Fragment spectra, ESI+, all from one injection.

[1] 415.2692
Major: [109.1016 [C8H13+]]
Minor: [67.0550 [C5H7+], 83.0865, 97.0290 [C5H5O2+], 109.0286 [C6H5O2+], 119.0864 [C9H11+], 127.0393 [C6H7O3+], 127.1122 [C8H15O+], 169.0499 [C8H9O4+], 271.1552 [C14H23O5+]]
Result: Ion formula C22H39O7+; adduct and structure open. Confidence 0.95. Elutes at 4 s.

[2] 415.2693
Major: [109.1016 [C8H13+]]
Minor: [67.0550 [C5H7+], 83.0862 [C6H11+], 97.0290 [C5H5O2+], 109.0287 [C6H5O2+], 119.0857 [C9H11+], 127.0392 [C6H7O3+], 127.1120 [C8H15O+], 169.0499 [C8H9O4+], 271.1535 [C14H23O5+]]
Result: Ion formula C22H39O7+; adduct and structure open. Confidence 0.95. Elutes at 5 s.

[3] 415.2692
Major: [109.1016 [C8H13+]]
Minor: [67.0550 [C5H7+], 83.0862 [C6H11+], 97.0289 [C5H5O2+], 109.0288 [C6H5O2+], 119.0859 [C9H11+], 127.0392 [C6H7O3+], 127.1119 [C8H15O+], 169.0494 [C8H9O4+], 271.1539 [C14H23O5+]]
Result: Ion formula C22H39O7+; adduct and structure open. Confidence 0.95. Elutes at 6 s.

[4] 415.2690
Major: [109.1015 [C8H13+]]
Minor: [67.0550 [C5H7+], 81.0341 [C5H5O+], 83.0861 [C6H11+], 97.0290 [C5H5O2+], 109.0287 [C6H5O2+], 119.0859 [C9H11+], 127.0393 [C6H7O3+], 127.1122 [C8H15O+], 169.0495 [C8H9O4+]]
Result: Ion formula C22H39O7+; adduct and structure open. Confidence 0.95. Elutes at 6 s.

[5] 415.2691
Major: [109.1016 [C8H13+]]
Minor: [67.0549 [C5H7+], 97.0290 [C5H5O2+], 109.0290 [C6H5O2+], 119.0862 [C9H11+], 127.0390 [C6H7O3+], 127.1124 [C8H15O+], 169.0492 [C8H9O4+], 271.1553 [C14H23O5+], 336.3414]
Result: Ion formula C22H39O7+; adduct and structure open. Confidence 0.95. Elutes at 7 s.

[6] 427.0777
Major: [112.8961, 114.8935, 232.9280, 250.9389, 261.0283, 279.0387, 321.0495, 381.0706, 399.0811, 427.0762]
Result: No annotation. Elutes at 111 s.

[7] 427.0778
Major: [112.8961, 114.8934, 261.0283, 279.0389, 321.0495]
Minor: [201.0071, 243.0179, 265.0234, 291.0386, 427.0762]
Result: Not annotated. Elutes at 111 s.

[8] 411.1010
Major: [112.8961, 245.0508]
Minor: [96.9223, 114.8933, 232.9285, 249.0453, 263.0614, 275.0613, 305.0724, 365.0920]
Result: No annotation. Elutes at 111 s.

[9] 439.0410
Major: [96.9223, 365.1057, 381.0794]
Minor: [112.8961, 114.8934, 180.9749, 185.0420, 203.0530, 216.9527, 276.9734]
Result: No confident match or formula. Elutes at 112 s.

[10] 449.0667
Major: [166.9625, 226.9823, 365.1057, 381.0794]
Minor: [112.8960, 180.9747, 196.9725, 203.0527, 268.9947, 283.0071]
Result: Not annotated. Elutes at 112 s.

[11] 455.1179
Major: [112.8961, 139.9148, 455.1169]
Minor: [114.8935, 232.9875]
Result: Not annotated. Elutes at 112 s.

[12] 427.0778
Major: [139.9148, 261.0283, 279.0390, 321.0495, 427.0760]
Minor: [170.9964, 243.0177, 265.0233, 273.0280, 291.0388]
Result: No confident match or formula. Elutes at 112 s.

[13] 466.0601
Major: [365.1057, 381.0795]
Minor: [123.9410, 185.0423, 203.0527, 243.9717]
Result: No confident match or formula. Elutes at 113 s.

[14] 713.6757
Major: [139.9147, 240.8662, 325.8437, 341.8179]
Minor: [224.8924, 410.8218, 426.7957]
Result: No confident match or formula. Elutes at 114 s.

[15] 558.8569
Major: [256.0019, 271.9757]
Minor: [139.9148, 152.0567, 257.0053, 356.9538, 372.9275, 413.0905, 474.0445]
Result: Unknown. Elutes at 114 s.

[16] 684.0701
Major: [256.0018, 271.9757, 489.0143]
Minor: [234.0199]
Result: Unassigned. Elutes at 115 s.

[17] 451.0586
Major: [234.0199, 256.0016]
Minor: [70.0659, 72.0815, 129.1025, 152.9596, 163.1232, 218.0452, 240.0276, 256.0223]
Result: No annotation. Elutes at 116 s.

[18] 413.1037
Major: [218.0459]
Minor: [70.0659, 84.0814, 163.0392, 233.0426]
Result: No confident match or formula. Elutes at 117 s.

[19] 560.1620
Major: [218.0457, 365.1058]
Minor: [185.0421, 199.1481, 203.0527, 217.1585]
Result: No confident match or formula. Elutes at 118 s.

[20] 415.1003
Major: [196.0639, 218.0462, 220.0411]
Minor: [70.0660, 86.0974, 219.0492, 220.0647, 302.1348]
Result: Unknown. Elutes at 118 s.

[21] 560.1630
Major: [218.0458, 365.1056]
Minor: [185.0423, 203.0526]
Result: Unknown. Elutes at 119 s.

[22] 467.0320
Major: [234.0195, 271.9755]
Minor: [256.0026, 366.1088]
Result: Unassigned. Elutes at 119 s.

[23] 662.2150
Major: [83.0497 [C5H7O+], 85.0291 [C4H5O2+], 111.0447 [C6H7O2+], 129.0549 [C6H9O3+], 157.0501 [C7H9O4+], 171.0651 [C8H11O4+], 241.0708 [C11H13O6+], 259.0819 [C11H15O7+], 287.0761 [C12H15O8+], 305.0879 [C12H17O9+]]
Result: Ion C24H40NO20+, likely [M+NH4]+ of C24H36O20; structure open. Class: Organooxygen compounds. Confidence 0.91. Elutes at 134 s.

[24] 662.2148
Major: [83.0498 [C5H7O+], 85.0291 [C4H5O2+], 111.0446 [C6H7O2+], 129.0545 [C6H9O3+], 157.0500 [C7H9O4+], 171.0655 [C8H11O4+], 259.0816 [C11H15O7+], 287.0771 [C12H15O8+], 305.0874 [C12H17O9+]]
Minor: [117.0185 [C4H5O4+]]
Result: Ion C24H40NO20+, likely [M+NH4]+ of C24H36O20; structure open. Class: Organooxygen compounds. Confidence 0.93. Elutes at 135 s.

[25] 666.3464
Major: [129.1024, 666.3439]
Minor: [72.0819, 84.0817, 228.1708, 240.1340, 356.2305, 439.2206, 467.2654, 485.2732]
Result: Not annotated. Elutes at 140 s.

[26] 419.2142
Major: [72.0815 [C4H10N+], 86.0970 [C5H12N+], 187.1079 [C8H15N2O3+], 205.1184 [C8H17N2O4+], 215.1029 [C9H15N2O4+]]
Minor: [129.1027 [C6H13N2O+], 201.0867 [C8H13N2O4+], 219.1340 [C9H19N2O4+], 314.1711 [C14H24N3O5+], 378.0867]
Result: Ion C17H31N4O8+, likely [M+H]+ of C17H30N4O8; structure open. Class: Polypeptides. Confidence 0.95. Elutes at 142 s.

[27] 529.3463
Major: [529.3463 [C23H45N8O6+ (precursor)]]
Minor: [86.0972 [C5H12N+], 129.1024 [C6H13N2O+], 175.1192 [C6H15N4O2+], 214.1546 [C10H20N3O2+], 224.1400 [C11H18N3O2+], 242.1502 [C11H20N3O3+], 271.1759, 511.3359 [C23H43N8O5+], 512.3211 [C23H42N7O6+]]
Result: Ion C23H45N8O6+, likely [M+H]+ of C23H44N8O6; structure open. Class: Polypeptides. Confidence 0.93. Elutes at 144 s.

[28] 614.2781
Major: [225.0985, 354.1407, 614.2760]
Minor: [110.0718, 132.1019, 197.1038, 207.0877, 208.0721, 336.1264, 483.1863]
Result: Unknown. Elutes at 152 s.

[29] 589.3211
Major: [86.0970 [C5H12N+], 147.1127 [C6H15N2O2+], 187.1082 [C8H15N2O3+], 215.1027 [C9H15N2O4+], 262.1395 [C10H20N3O5+], 375.2246 [C16H31N4O6+], 589.3187 [C25H45N6O10+ (precursor)]]
Minor: [84.0817 [C5H10N+], 129.1026 [C6H13N2O+], 130.0865 [C6H12NO2+]]
Result: Ion C25H45N6O10+, likely [M+H]+ of C25H44N6O10; structure open. Class: Polypeptides. Confidence 0.99. Elutes at 152 s.

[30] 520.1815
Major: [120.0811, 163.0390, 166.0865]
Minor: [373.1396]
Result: Unknown. Elutes at 154 s.

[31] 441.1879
Major: [120.0812 [C8H10N+], 138.0551 [C7H8NO2+], 166.0864 [C9H12NO2+], 168.0657 [C8H10NO3+], 186.0762 [C8H12NO4+], 276.1081 [C11H18NO7+]]
Minor: [70.0658, 126.0554 [C6H8NO2+], 144.0656 [C6H10NO3+], 441.1926 [C20H29N2O9+ (precursor)]]
Result: Ion C20H29N2O9+, likely [M+H]+ of C20H28N2O9; structure open. Confidence 0.99. Elutes at 154 s.

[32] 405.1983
Major: [74.0608 [C3H8NO+], 86.0970 [C5H12N+], 177.0872 [C6H13N2O4+], 189.1235 [C8H17N2O3+], 201.1235 [C9H17N2O3+], 217.0820 [C8H13N2O5+], 229.1183 [C10H17N2O4+], 387.1860]
Minor: [159.0767 [C6H11N2O3+], 235.0930 [C8H15N2O6+]]
Result: Ion C16H29N4O8+, likely [M+H]+ of C16H28N4O8; structure open. Class: Polypeptides. Confidence 1.00. Elutes at 154 s.

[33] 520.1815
Major: [120.0811, 163.0391 [C9H7O3+], 166.0864 [C9H12NO2+]]
Minor: [182.0811, 373.1371]
Result: Formula only (level 4): ion C25H30NO11+; adduct uncertain. Elutes at 155 s.

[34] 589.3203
Major: [86.0969 [C5H12N+], 129.1028 [C6H13N2O+], 147.1130 [C6H15N2O2+], 187.1081 [C8H15N2O3+], 215.1019 [C7H13N5O3+•], 262.1395 [C10H20N3O5+], 375.2241 [C16H31N4O6+], 589.3214 [C25H45N6O10+ (precursor)]]
Minor: [84.0815 [C5H10N+], 120.0813 [C8H10N+]]
Result: Ion C25H45N6O10+, likely [M+H]+ of C25H44N6O10; structure open. Class: Polypeptides. Confidence 0.99. Elutes at 155 s.

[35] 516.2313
Major: [112.0760 [C6H10NO+], 140.0707 [C7H10NO2+], 157.0974 [C7H13N2O2+], 268.1292 [C12H18N3O4+], 498.2192 [C21H32N5O9+]]
Minor: [166.0868 [C9H12NO2+], 240.1342 [C11H18N3O3+], 249.1081 [C9H17N2O6+], 369.1778 [C16H25N4O6+], 481.1953 [C21H29N4O9+]]
Result: Ion C21H34N5O10+, likely [M+H]+ of C21H33N5O10; structure open. Class: Polypeptides. Confidence 0.96. Elutes at 155 s.
Chance of each structure for C21H33N5O10 [M+H]+: CC(=O)N1CCCC1C(=O)NC(CCC(N)=O)C(=O)NC(C(=O)NC(CCC(=O)O)C(=O)O)C(C)O (in silico), p=0.19; something else, p=0.81

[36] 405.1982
Major: [74.0608 [C3H8NO+], 86.0970 [C5H12N+], 177.0871 [C6H13N2O4+], 189.1234 [C8H17N2O3+], 201.1235 [C9H17N2O3+], 229.1184 [C10H17N2O4+]]
Minor: [159.0768 [C6H11N2O3+], 189.0875 [C7H13N2O4+], 217.0821 [C8H13N2O5+], 387.1874 [C16H27N4O7+]]
Result: Ion C16H29N4O8+, likely [M+H]+ of C16H28N4O8; structure open. Class: Polypeptides. Confidence 1.00. Elutes at 156 s.

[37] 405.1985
Major: [74.0608 [C3H8NO+], 86.0971 [C5H12N+], 177.0871 [C6H13N2O4+], 201.1235 [C9H17N2O3+], 229.1187 [C10H17N2O4+]]
Minor: [159.0765 [C6H11N2O3+], 189.0865 [C7H13N2O4+], 189.1236 [C8H17N2O3+], 217.0821 [C8H13N2O5+], 387.1903]
Result: Ion C16H29N4O8+, likely [M+H]+ of C16H28N4O8; structure open. Class: Polypeptides. Confidence 0.99. Elutes at 156 s.

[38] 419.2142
Major: [72.0815 [C4H10N+], 86.0970 [C5H12N+], 187.0717 [C7H11N2O4+], 233.1499 [C10H21N2O4+]]
Minor: [159.0765 [C6H11N2O3+], 215.1389 [C10H19N2O3+], 231.0977 [C9H15N2O5+], 261.1451 [C11H21N2O5+], 272.1604 [C12H22N3O4+], 300.1544]
Result: Ion C17H31N4O8+, likely [M+H]+ of C17H30N4O8; structure open. Confidence 0.99. Elutes at 157 s.

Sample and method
Study organism: Viridiplantae
MS platform: Orbitrap Fusion
Setting: botanical garden, adult live plants
Project: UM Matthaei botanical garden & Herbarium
